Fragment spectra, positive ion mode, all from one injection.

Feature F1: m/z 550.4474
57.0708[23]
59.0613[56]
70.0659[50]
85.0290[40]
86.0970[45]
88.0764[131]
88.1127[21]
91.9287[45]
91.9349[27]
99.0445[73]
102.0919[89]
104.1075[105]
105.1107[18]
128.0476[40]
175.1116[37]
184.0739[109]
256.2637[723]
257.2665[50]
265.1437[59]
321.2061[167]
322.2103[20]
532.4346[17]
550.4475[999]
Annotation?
Main product ions: 321.2061 C19H29O4+, 256.2637 C16H34NO+, 88.0764 C4H10NO+. Best formula C33H59NO5 as [M+H]+; not identified further. RT 4.3 min.

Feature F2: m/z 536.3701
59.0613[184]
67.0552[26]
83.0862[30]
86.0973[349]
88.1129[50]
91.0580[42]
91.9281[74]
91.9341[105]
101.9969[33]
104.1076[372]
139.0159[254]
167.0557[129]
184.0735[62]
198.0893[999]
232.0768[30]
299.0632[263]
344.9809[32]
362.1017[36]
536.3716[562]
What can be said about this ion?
Main product ions: 198.0893 C6H17NO4P+, 104.1076 C5H14NO+, 86.0973 C5H12N+. Composition C27H55NO7P+; not identified further. Likely class: Glycerophospholipids. RT 4.3 min.
Chance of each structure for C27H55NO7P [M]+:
  CCCCCCCCC=CCCCCCCCC(=O)OCC(O)COP(=O)(OC)OCC[N+](C)(C)C (30%)
  CCCCCCCCC=CCCCCCCCC(=O)OC(CO)COP(=O)(OC)OCC[N+](C)(C)C (in silico) (6%)
  none of these (64%)

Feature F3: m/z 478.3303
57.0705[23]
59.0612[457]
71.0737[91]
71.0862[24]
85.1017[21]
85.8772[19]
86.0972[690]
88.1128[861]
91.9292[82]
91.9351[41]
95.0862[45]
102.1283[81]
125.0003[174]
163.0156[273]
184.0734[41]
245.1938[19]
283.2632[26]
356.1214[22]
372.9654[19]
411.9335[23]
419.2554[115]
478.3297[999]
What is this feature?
Fragment formulas: 419.2554 C21H40O6P+, 163.0156 C5H8O4P+, 125.0003 C2H6O4P+, 102.1283 C6H16N+, 88.1128 C5H14N+, 86.0972 C5H12N+. [M+H-H2O]+ of LPC 16:0, C24H50NO7P. RT 4.4 min.

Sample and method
Organism: Homo sapiens
MS platform: Q-Exactive
Preparation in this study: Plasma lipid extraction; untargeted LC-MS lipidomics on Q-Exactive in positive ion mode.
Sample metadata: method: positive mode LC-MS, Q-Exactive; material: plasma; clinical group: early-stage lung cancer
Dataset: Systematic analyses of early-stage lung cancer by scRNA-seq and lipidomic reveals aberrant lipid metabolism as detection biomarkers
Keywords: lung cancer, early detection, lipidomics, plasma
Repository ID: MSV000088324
